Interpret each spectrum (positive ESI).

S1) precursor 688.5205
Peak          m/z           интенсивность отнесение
1             87.0446       12            C4H7O2+
2             89.0602       100           C4H9O2+
3             130.0864      5
4             131.0707      2
5             133.0860      66            C6H13O3+
6             177.1122      23            C8H17O4+
7             221.1381      5             C10H21O5+
8             459.2769      4
9             503.3062      24            C22H47O12+ (C12H27N lost)
-> Best ion formula, uncertain: C34H74NO12+. Class: Organooxygen compounds. Confidence 0.89. It comes off at 439 s.

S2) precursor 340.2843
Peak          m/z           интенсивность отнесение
1             55.0549       14            C4H7+
2             57.0707       3             C4H9+
3             60.0451       24            C2H6NO+
4             67.0549       9             C5H7+
5             69.0706       19            C5H9+
6             81.0705       12            C6H9+
7             83.0860       14            C6H11+
8             95.0860       10            C7H11+
9             97.1016       8             C7H13+
10            105.0706      2             C8H9+
11            107.0860      3             C8H11+
12            109.1016      8             C8H13+
13            119.0859      4             C9H11+
14            121.1016      2             C9H13+
15            142.1593      9             C9H20N+ (C11H18O3 lost)
16            154.1230      3             C9H16NO+ (C11H22O2 lost)
17            168.1757      3             C11H22N+ (C9H16O3 lost)
18            172.1328      2             C9H18NO2+ (C11H20O lost)
19            280.2640      26            C18H34NO+ (C2H4O2 lost)
20            298.2742      43            C18H36NO2+ (C2H2O lost)
21            322.2746      3             C20H36NO2+ (H2O lost)
22            340.2847      100           C20H38NO3+ (precursor)
-> C20H38NO3+; most likely C20H37NO3 as [M+H]+. No structure assigned. Class: Fatty Acyls. Confidence 0.78. It comes off at 459 s.

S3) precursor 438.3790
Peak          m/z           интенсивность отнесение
1             57.0706       3
2             71.0861       3
3             89.0602       86
4             133.0860      45
5             151.0956      3
6             177.1118      7
7             239.1487      100           C10H23O6+ (C13H29N lost)
-> C23H52NO6+; most likely C23H48O6 as [M+NH4]+. No structure assigned. Class: Organooxygen compounds. Confidence 0.94. It comes off at 467 s.
Candidates for C23H48O6 [M+NH4]+, with the chance of each: 2-[2-[2-[2-(2-tridecoxyethoxy)ethoxy]ethoxy]ethoxy]ethanol, CCCCCCCCCCCCCOCCOCCOCCOCCOCCO (0.22) | CCCCCCCCCCCC(C)OCCOCCOCCOCCOCCO (in silico) (0.05) | other (0.73)

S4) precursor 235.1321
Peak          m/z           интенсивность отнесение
1             57.0707       100           C4H9+ (C8H11NaO3 lost)
2             67.0550       11            C5H7+ (C7H13NaO3 lost)
3             69.0708       12            C5H9+ (C7H11NaO3 lost)
4             79.0550       18            C6H7+ (C6H13NaO3 lost)
5             81.0703       25            C6H9+ (C6H11NaO3 lost)
6             93.0704       15            C7H9+ (C5H11NaO3 lost)
7             95.0862       24            C7H11+ (C5H9NaO3 lost)
8             105.0702      13            C8H9+ (C4H11NaO3 lost)
9             121.1017      22            C9H13+ (C3H7NaO3 lost)
10            179.1071      64            C11H15O2+ (CH5NaO lost)
11            217.1579      18
12            235.1320      14            C12H20NaO3+ (precursor)
-> The ion is C12H20NaO3+. Confidence 0.94. It comes off at 486 s.
Candidates for C12H20O3 [M+Na]+, with the chance of each: Dihydrojasmonic Acid, CCCCCC1C(=O)CCC1CC(=O)O (0.28) | other (0.72)

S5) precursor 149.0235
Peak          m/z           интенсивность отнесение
1             65.0393       19            C5H5+ (C3O3 lost)
2             67.0296       5
3             71.0625       4
4             71.0660       7
5             79.9587       3
6             93.0339       4             C6H5O+ (C2O2 lost)
7             93.0700       4
8             103.0547      3
9             108.0559      3
10            111.0444      3
11            111.8899      3
12            121.0288      37            C7H5O2+ (CO lost)
13            121.1015      4
14            122.0710      5
15            122.0954      3
16            137.8454      3
17            149.0236      100           C8H5O3+ (precursor)
-> The ion is C8H5O3+. Confidence 1.00. It comes off at 523 s.

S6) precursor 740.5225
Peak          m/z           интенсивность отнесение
1             55.0550       10            C4H7+
2             57.0706       26            C4H9+
3             67.0549       28            C5H7+
4             69.0705       10            C5H9+
5             71.0861       20            C5H11+
6             79.0547       17            C6H7+
7             81.0704       17            C6H9+
8             83.0861       9             C6H11+
9             85.1016       9             C6H13+
10            91.0548       28            C7H7+
11            93.0704       16            C7H9+
12            95.0859       27            C7H11+
13            105.0702      20            C8H9+
14            109.1019      7             C8H13+
15            117.0701      5             C9H9+
16            119.0859      12            C9H11+
17            133.1012      4             C10H13+
18            145.1014      4             C11H13+
19            184.0735      15            C5H15NO4P+
20            282.2781      4
21            313.2735      48            C19H37O3+
22            599.5032      100           C39H67O4+ (C2H8NO4P lost)
-> The ion is C41H75NO8P+. Class: Glycerophospholipids. Confidence 1.00. It comes off at 539 s.

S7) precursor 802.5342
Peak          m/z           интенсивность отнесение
1             56.0503       4
2             57.0707       7             C4H9+
3             60.0815       6             C3H10N+
4             67.0549       10            C5H7+
5             71.0736       14
6             71.0861       5             C5H11+
7             79.0548       7             C6H7+
8             81.0705       8             C6H9+
9             86.0969       83            C5H12N+
10            87.1003       3
11            91.0548       10            C7H7+
12            93.0701       6             C7H9+
13            95.0860       9             C7H11+
14            98.9846       5
15            104.1073      6             C5H14NO+
16            125.0000      26
17            146.9818      35            C2H5NaO4P+
18            184.0734      100
19            185.0767      13
20            619.4686      34
21            743.4612      17            C41H69NaO8P+ (C3H9N lost)
22            802.5323      10            C44H78NNaO8P+ (precursor)
-> The ion is C44H78NNaO8P+. Class: Glycerophospholipids. Confidence 0.97. It comes off at 552 s.

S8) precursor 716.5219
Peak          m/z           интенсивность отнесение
1             55.0551       6             C4H7+
2             57.0706       18            C4H9+
3             67.0549       28            C5H7+
4             69.0706       9             C5H9+
5             71.0862       14            C5H11+
6             79.0548       8             C6H7+
7             81.0705       31            C6H9+
8             83.0860       8             C6H11+
9             85.1016       7             C6H13+
10            86.0970       2
11            91.0548       2
12            93.0704       7             C7H9+
13            95.0860       25            C7H11+
14            109.1017      11            C8H13+
15            123.1170      4             C9H15+
16            184.0734      11            C5H15NO4P+
17            282.2787      2
18            575.5027      100           C37H67O4+ (C2H8NO4P lost)
-> The ion is C39H75NO8P+. Class: Glycerophospholipids. Confidence 1.00. It comes off at 555 s.

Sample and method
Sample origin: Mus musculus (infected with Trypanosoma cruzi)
Acquired on: Q Exactive
Preparation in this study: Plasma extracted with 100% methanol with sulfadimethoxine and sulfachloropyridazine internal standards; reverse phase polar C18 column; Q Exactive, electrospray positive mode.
Latitude and longitude as deposited: 35.19 N, 97.44 W
Health: acute Chagas disease
Method: polar C18, positive mode, Q Exactive
Material: blood plasma
Extract: methanol (100%)
Treatment: vehicle
Project: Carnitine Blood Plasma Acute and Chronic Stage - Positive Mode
